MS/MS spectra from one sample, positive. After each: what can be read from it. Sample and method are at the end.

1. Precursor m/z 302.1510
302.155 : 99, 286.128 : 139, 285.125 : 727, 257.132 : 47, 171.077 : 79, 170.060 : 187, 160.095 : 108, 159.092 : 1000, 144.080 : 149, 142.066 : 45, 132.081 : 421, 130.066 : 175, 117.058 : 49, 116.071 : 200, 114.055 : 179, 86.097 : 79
trp-pro, NC(Cc1c[nH]c2ccccc12)C(=O)N1CCCC1C(=O)O or a close isomer (C16H19N3O3, [M+H]+). Likely class: Carboxylic acids and derivatives. (p = 0.91). Elutes at 166 s.
Annotated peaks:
  171.077 = C7H11N2O3+
  170.060 = C11H8NO+
  159.092 = C10H11N2+
  144.080 = C10H10N+
  132.081 = C9H10N+
  130.066 = C9H8N+
  116.071 = C5H10NO2+
  114.055 = C5H8NO2+
  86.097 = C5H12N+
Possible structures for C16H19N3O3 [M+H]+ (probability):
  trp-pro, NC(Cc1c[nH]c2ccccc12)C(=O)N1CCCC1C(=O)O, p=0.91
  none of these, p=0.09

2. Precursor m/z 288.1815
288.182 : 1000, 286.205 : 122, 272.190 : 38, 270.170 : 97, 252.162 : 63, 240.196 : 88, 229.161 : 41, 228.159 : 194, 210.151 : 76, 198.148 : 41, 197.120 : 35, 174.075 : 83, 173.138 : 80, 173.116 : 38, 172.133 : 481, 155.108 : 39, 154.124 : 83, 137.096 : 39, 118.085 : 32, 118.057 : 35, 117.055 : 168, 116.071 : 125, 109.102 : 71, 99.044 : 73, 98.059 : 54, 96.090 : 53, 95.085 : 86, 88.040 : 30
Ion formula C14H26NO5+; adduct and structure open. (p = 0.99). Elutes at 173 s.
Annotated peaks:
  288.182 = C14H26NO5+ precursor
  270.170 = C14H24NO4+ (H2O lost)
  228.159 = C12H22NO3+ (C2H4O2 lost)
  174.075 = C7H12NO4+
  172.133 = C9H18NO2+
  137.096 = C9H13O+
  117.055 = C5H9O3+
  116.071 = C5H10NO2+
  109.102 = C8H13+
  99.044 = C5H7O2+
  98.059 = C5H8NO+
  95.085 = C7H11+
  88.040 = C3H6NO2+

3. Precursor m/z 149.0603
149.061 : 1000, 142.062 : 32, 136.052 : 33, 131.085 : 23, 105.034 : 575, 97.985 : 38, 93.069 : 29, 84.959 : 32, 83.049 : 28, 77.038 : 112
Ion C9H9O2+, likely [M+H]+ of C9H8O2; structure open. (p = 0.97). Elutes at 174 s.
Annotated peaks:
  149.061 = C9H9O2+ precursor
  105.034 = C7H5O+ (C2H4O lost)
  83.049 = C5H7O+ (C4H2O lost)
Possible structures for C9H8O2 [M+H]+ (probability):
  Cinnamic acid, O=C(O)C=Cc1ccccc1, p=0.26
  Vinyl benzoate, C=COC(=O)c1ccccc1, p=0.04
  none of these, p=0.70

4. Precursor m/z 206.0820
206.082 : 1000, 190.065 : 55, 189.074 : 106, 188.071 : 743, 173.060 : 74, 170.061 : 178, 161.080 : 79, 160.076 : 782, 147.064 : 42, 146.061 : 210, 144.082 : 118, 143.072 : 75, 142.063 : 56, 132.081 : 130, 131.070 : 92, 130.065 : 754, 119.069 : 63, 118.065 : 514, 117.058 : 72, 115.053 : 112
[M+H]+ of Indolelactic acid (C11H11NO3); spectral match. O=C(O)C(O)Cc1c[nH]c2ccccc12. Elutes at 174 s.
Annotated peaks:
  206.082 = C11H12NO3+ precursor
  188.071 = C11H10NO2+ (H2O lost)
  170.061 = C11H8NO+ (2 H2O lost)
  160.076 = C10H10NO+ (CH2O2 lost)
  146.061 = C9H8NO+ (C2H4O2 lost)
  144.082 = C10H10N+ (CH2O3 lost)
  132.081 = C9H10N+ (C2H2O3 lost)
  130.065 = C9H8N+ indolylmethyl (quinolinium)
  118.065 = C8H8N+ (C3H4O3 lost)

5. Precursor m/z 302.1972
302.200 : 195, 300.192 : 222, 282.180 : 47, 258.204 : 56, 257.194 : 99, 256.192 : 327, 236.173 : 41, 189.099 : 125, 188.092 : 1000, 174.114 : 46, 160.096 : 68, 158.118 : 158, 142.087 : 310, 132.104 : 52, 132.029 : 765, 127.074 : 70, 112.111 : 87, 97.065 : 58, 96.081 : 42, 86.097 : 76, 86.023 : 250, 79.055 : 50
Ion C15H28NO5+, likely [M+H]+ of C15H27NO5; structure open. Likely class: Carboxylic acids and derivatives. (p = 0.94). Elutes at 176 s.
Annotated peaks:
  302.200 = C15H28NO5+ precursor
  256.192 = C14H26NO3+ (CH2O2 lost)
  188.092 = C8H14NO4+
  174.114 = C8H16NO3+
  158.118 = C8H16NO2+
  142.087 = C7H12NO2+
  132.029 = C4H6NO4+
  112.111 = C7H14N+
  97.065 = C6H9O+
  96.081 = C6H10N+
  86.097 = C5H12N+
  86.023 = C3H4NO2+
  79.055 = C6H7+

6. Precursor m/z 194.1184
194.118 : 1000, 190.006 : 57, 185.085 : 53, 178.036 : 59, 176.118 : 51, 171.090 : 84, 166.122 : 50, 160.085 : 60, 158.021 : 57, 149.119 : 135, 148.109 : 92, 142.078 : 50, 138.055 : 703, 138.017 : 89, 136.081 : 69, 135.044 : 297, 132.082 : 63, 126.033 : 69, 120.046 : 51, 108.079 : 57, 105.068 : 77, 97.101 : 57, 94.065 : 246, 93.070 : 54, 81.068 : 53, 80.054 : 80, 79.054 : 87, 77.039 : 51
Ion C11H16NO2+, likely [M+H]+ of C11H15NO2; structure open. (p = 0.91). Elutes at 178 s.
Annotated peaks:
  194.118 = C11H16NO2+ precursor
  149.119 = C10H15N+•
  138.055 = C7H8NO2+ (C4H8 lost)
  135.044 = C8H7O2+ (C3H9N lost)
  132.082 = C9H10N+ (C2H6O2 lost)
  97.101 = C7H13+ (C4H3NO2 lost)
  94.065 = C6H8N+
  93.070 = C7H9+
  79.054 = C6H7+
  77.039 = C6H5+
Possible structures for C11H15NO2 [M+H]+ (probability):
  Butyl 4-aminobenzoate, CCCCOC(=O)c1ccc(N)cc1, p=0.19
  Isobutamben, CC(C)COC(=O)c1ccc(N)cc1, p=0.13
  4-(Butylamino)benzoic acid, CCCCNc1ccc(C(=O)O)cc1, p=0.03
  none of these, p=0.65

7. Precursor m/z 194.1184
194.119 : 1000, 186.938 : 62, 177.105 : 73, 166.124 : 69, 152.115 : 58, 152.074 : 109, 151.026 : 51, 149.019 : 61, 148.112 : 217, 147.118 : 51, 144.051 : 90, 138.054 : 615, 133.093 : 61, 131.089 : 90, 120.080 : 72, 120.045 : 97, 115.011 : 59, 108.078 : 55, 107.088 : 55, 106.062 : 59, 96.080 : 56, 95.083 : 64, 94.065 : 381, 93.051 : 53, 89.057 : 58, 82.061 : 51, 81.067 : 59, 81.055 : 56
Ion C11H16NO2+, likely [M+H]+ of C11H15NO2; structure open. (p = 0.90). Elutes at 193 s.
Annotated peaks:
  194.119 = C11H16NO2+ precursor
  166.124 = C10H16NO+ (CO lost)
  148.112 = C10H14N+ (CH2O2 lost)
  138.054 = C7H8NO2+ (C4H8 lost)
  120.080 = C8H10N+ (C3H6O2 lost)
  120.045 = C7H6NO+ (C4H10O lost)
  96.080 = C6H10N+ (C5H6O2 lost)
  94.065 = C6H8N+
Possible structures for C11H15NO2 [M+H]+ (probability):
  Butyl 4-aminobenzoate, CCCCOC(=O)c1ccc(N)cc1, p=0.18
  4-(Butylamino)benzoic acid, CCCCNc1ccc(C(=O)O)cc1, p=0.10
  none of these, p=0.72

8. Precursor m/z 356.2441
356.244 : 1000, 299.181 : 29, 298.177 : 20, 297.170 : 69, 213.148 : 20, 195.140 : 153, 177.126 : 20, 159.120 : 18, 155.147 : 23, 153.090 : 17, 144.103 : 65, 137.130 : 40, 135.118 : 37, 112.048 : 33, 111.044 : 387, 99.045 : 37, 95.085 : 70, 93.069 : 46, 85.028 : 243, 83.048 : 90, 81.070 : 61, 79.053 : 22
CAR 12:2;O, C19H33NO5, [M+H]+; acylcarnitine by its class-specific fragments. Elutes at 204 s.
Annotated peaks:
  356.244 = C19H34NO5+ precursor
  297.170 = C16H25O5+ (C3H9N lost)
  213.148 = C12H21O3+
  144.103 = C7H14NO2+
  135.118 = C10H15+
  111.044 = C6H7O2+
  99.045 = C5H7O2+
  95.085 = C7H11+
  85.028 = C4H5O2+
  81.070 = C6H9+

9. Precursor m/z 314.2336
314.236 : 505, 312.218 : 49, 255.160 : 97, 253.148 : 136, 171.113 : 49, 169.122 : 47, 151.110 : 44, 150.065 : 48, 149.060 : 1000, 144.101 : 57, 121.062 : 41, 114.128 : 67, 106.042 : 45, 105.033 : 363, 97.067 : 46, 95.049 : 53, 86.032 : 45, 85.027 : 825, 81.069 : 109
CAR 10:1, C17H31NO4, [M+H]+; acylcarnitine by its class-specific fragments. The chain is known only by its carbons and double bonds. Elutes at 204 s.
Annotated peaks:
  314.236 = C17H32NO4+ precursor
  255.160 = C14H23O4+ (C3H9N lost)
  169.122 = C10H17O2+
  149.060 = C9H9O2+
  144.101 = C7H14NO2+
  114.128 = C7H16N+
  105.033 = C7H5O+
  95.049 = C6H7O+
  85.027 = C4H5O2+

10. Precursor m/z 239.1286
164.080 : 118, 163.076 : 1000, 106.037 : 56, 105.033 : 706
Ion C13H19O4+, likely [M+H]+ of C13H18O4; structure open. Likely class: Benzene and substituted derivatives. (p = 1.00). Elutes at 210 s.
Annotated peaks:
  163.076 = C10H11O2+ (C3H8O2 lost)
  105.033 = C7H5O+
Possible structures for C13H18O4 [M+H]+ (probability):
  1-(2-hydroxypropoxy)propan-2-yl benzoate, CC(O)COCC(C)OC(=O)c1ccccc1, p=0.30
  3-(3-hydroxypropoxy)propyl benzoate, O=C(OCCCOCCCO)c1ccccc1, p=0.12
  2-(2-hydroxypropoxy)propyl benzoate, CC(O)COC(C)COC(=O)c1ccccc1, p=0.06
  1-(1-hydroxypropan-2-yloxy)propan-2-yl benzoate, CC(CO)OCC(C)OC(=O)c1ccccc1, p=0.06
  2-(1-hydroxypropan-2-yloxy)propyl benzoate, CC(CO)OC(C)COC(=O)c1ccccc1, p=0.03
  none of these, p=0.43

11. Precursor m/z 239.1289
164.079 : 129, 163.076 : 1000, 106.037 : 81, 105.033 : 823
Ion C13H19O4+, likely [M+H]+ of C13H18O4; structure open. Likely class: Benzene and substituted derivatives. (p = 1.00). Elutes at 211 s.
Annotated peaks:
  163.076 = C10H11O2+ (C3H8O2 lost)
  105.033 = C7H5O+
Possible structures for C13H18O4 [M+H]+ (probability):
  1-(2-hydroxypropoxy)propan-2-yl benzoate, CC(O)COCC(C)OC(=O)c1ccccc1, p=0.30
  3-(3-hydroxypropoxy)propyl benzoate, O=C(OCCCOCCCO)c1ccccc1, p=0.12
  2-(2-hydroxypropoxy)propyl benzoate, CC(O)COC(C)COC(=O)c1ccccc1, p=0.06
  1-(1-hydroxypropan-2-yloxy)propan-2-yl benzoate, CC(CO)OCC(C)OC(=O)c1ccccc1, p=0.06
  2-(1-hydroxypropan-2-yloxy)propyl benzoate, CC(CO)OC(C)COC(=O)c1ccccc1, p=0.03
  none of these, p=0.43

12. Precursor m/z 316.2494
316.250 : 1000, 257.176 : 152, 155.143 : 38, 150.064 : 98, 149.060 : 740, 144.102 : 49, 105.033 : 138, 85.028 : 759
[M+H]+ of CAR 10:0, C17H33NO4 (rule-based lipid annotation). The spectrum gives chain length, not branching or attachment site. Elutes at 217 s.
Annotated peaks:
  316.250 = C17H34NO4+ precursor
  257.176 = C14H25O4+ (C3H9N lost)
  155.143 = C10H19O+
  149.060 = C9H9O2+
  144.102 = C7H14NO2+
  105.033 = C7H5O+
  85.028 = C4H5O2+

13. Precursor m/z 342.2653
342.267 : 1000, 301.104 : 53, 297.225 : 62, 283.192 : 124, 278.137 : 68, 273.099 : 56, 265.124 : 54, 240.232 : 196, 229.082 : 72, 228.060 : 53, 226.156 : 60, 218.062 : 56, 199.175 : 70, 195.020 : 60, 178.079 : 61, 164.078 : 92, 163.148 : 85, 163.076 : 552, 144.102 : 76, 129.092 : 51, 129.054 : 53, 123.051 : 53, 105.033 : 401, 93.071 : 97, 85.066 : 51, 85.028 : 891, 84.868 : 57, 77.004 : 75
acylcarnitine; CAR 12:1; C19H35NO4; [M+H]+. Elutes at 230 s.
Annotated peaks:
  342.267 = C19H36NO4+ precursor
  283.192 = C16H27O4+ (C3H9N lost)
  240.232 = C15H30NO+
  163.148 = C12H19+
  163.076 = C10H11O2+
  144.102 = C7H14NO2+
  129.092 = C7H13O2+
  129.054 = C6H9O3+
  105.033 = C7H5O+
  85.028 = C4H5O2+

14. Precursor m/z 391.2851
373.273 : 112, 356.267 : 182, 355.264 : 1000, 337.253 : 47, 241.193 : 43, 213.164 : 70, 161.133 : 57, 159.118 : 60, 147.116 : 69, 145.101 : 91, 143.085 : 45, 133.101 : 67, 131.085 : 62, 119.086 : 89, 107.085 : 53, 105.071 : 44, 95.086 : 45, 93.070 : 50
Ion formula C24H39O4+; adduct and structure open. Likely class: Steroids and steroid derivatives. (p = 1.00). Elutes at 233 s.
Annotated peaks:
  373.273 = C24H37O3+ (H2O lost)
  355.264 = C24H35O2+ (2 H2O lost)
  337.253 = C24H33O+ (3 H2O lost)
  213.164 = C16H21+
  161.133 = C12H17+
  147.116 = C11H15+
  145.101 = C11H13+
  143.085 = C11H11+
  133.101 = C10H13+
  119.086 = C9H11+
  107.085 = C8H11+
  105.071 = C8H9+
  95.086 = C7H11+
  93.070 = C7H9+

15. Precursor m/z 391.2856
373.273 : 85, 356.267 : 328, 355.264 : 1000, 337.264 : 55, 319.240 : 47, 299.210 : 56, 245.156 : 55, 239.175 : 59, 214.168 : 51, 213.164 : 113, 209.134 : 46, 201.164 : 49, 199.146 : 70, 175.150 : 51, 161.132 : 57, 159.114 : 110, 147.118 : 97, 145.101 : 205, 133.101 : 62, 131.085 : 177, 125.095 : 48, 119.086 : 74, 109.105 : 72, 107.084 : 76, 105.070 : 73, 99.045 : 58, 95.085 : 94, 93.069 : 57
cholic acid, CC(CCC(=O)O)C1CCC2C3C(O)CC4CC(O)CCC4(C)C3CC(O)C12C or a close isomer (C24H40O5, [M+H-H2O]+). (p = 0.92). Elutes at 234 s.
Annotated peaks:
  373.273 = C24H37O3+ (H2O lost)
  355.264 = C24H35O2+ (2 H2O lost)
  213.164 = C16H21+
  201.164 = C15H21+
  161.132 = C12H17+
  147.118 = C11H15+
  145.101 = C11H13+
  133.101 = C10H13+
  131.085 = C10H11+
  119.086 = C9H11+
  105.070 = C8H9+
  99.045 = C5H7O2+
  95.085 = C7H11+
  93.069 = C7H9+
Possible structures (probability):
  3alpha,12alpha-Dihydroxy-5beta-chol-8-en-24-oic Acid, CC(CCC(=O)O)C1CCC2C3=C(CC(O)C21C)C1(C)CCC(O)CC1CC3 as [M+H]+, p=0.16
  cholic acid, CC(CCC(=O)O)C1CCC2C3C(O)CC4CC(O)CCC4(C)C3CC(O)C12C as [M+H-H2O]+, p=0.10
  avicholic acid, CC(CCC(=O)O)C1C(O)CC2C3C(O)CC4CC(O)CCC4(C)C3CCC21C as [M+H-H2O]+, p=0.03
  none of these, p=0.71

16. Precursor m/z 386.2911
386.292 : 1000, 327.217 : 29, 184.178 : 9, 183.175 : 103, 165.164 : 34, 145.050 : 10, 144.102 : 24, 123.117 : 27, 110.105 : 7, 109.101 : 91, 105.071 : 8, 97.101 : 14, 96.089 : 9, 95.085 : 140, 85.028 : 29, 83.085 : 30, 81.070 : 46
Ion C21H40NO5+, likely [M+H]+ of C21H39NO5; structure open. (p = 0.85). Elutes at 237 s.
Annotated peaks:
  386.292 = C21H40NO5+ precursor
  327.217 = C18H31O5+ (C3H9N lost)
  183.175 = C12H23O+
  165.164 = C12H21+
  145.050 = C6H9O4+
  144.102 = C7H14NO2+
  123.117 = C9H15+
  109.101 = C8H13+
  105.071 = C8H9+
  97.101 = C7H13+
  95.085 = C7H11+
  85.028 = C4H5O2+
  83.085 = C6H11+
  81.070 = C6H9+

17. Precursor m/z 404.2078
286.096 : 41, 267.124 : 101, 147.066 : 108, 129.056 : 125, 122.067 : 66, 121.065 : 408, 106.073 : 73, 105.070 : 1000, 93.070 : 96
Ion C22H30NO6+, likely [M+NH4]+ of C22H26O6; structure open. (p = 0.94). Elutes at 241 s.
Annotated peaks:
  147.066 = C6H11O4+
  121.065 = C8H9O+
  105.070 = C8H9+
  93.070 = C7H9+
Possible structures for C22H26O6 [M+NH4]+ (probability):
  Cc1ccc(C2OC3COC(c4ccc(C)cc4)OC3C(C(O)CO)O2)cc1, p=0.47
  Cc1ccc(C2OCC(C(O)C(O)C3COC(c4ccc(C)cc4)O3)O2)cc1, p=0.09
  Cc1ccccc1C1OC2COC(c3ccccc3C)OC2C(C(O)CO)O1, p=0.04
  Cc1ccc(C2OCC(C3OC(c4ccc(C)cc4)OC3C(O)CO)O2)cc1, p=0.03
  none of these, p=0.37

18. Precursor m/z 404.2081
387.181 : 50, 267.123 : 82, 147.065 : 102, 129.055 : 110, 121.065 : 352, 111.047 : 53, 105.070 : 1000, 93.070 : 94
Ion C22H30NO6+, likely [M+NH4]+ of C22H26O6; structure open. (p = 0.95). Elutes at 242 s.
Annotated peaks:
  387.181 = C22H27O6+ (NH3 lost)
  267.123 = C14H19O5+
  147.065 = C6H11O4+
  129.055 = C6H9O3+
  121.065 = C8H9O+
  105.070 = C8H9+
  93.070 = C7H9+
Possible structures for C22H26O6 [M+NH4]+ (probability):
  Cc1ccc(C2OC3COC(c4ccc(C)cc4)OC3C(C(O)CO)O2)cc1, p=0.47
  Cc1ccc(C2OCC(C(O)C(O)C3COC(c4ccc(C)cc4)O3)O2)cc1, p=0.09
  Cc1ccccc1C1OC2COC(c3ccccc3C)OC2C(C(O)CO)O1, p=0.04
  Cc1ccc(C2OCC(C3OC(c4ccc(C)cc4)OC3C(O)CO)O2)cc1, p=0.03
  none of these, p=0.37

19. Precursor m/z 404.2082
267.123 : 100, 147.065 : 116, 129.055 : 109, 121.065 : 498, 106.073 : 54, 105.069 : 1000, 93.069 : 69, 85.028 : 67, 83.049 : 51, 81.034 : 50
Ion C22H30NO6+, likely [M+NH4]+ of C22H26O6; structure open. (p = 0.93). Elutes at 242 s.
Annotated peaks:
  267.123 = C14H19O5+
  147.065 = C6H11O4+
  129.055 = C6H9O3+
  121.065 = C8H9O+
  105.069 = C8H9+
  93.069 = C7H9+
  85.028 = C4H5O2+
  83.049 = C5H7O+
  81.034 = C5H5O+
Possible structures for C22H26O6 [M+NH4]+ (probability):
  Cc1ccc(C2OC3COC(c4ccc(C)cc4)OC3C(C(O)CO)O2)cc1, p=0.47
  Cc1ccc(C2OCC(C(O)C(O)C3COC(c4ccc(C)cc4)O3)O2)cc1, p=0.09
  Cc1ccccc1C1OC2COC(c3ccccc3C)OC2C(C(O)CO)O1, p=0.04
  Cc1ccc(C2OCC(C3OC(c4ccc(C)cc4)OC3C(O)CO)O2)cc1, p=0.03
  none of these, p=0.37

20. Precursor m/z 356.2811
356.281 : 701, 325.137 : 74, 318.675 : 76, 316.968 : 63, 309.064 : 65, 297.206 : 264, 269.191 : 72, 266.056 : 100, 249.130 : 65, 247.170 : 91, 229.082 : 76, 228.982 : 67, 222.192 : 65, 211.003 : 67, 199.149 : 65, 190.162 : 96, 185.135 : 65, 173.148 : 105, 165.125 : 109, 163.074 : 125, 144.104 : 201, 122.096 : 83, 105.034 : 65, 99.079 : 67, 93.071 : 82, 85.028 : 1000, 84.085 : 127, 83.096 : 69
Ion formula C20H38NO4+; adduct and structure open. Likely class: Fatty Acyls. (p = 0.93). Elutes at 247 s.
Annotated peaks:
  356.281 = C20H38NO4+ precursor
  297.206 = C17H29O4+ (C3H9N lost)
  122.096 = C8H12N+
  105.034 = C7H5O+
  93.071 = C7H9+
  85.028 = C4H5O2+

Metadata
Sample origin: Homo sapiens
Instrument: maXis
Study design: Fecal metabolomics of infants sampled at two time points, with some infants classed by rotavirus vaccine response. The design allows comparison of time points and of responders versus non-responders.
Recent antibiotic use: <1 week
Material: stool
Extract: ethanol extraction
Clinical group: rotavirus vaccine non-responder
Data set: CMI - UVA Fecal Metabolomics 10.11.2018
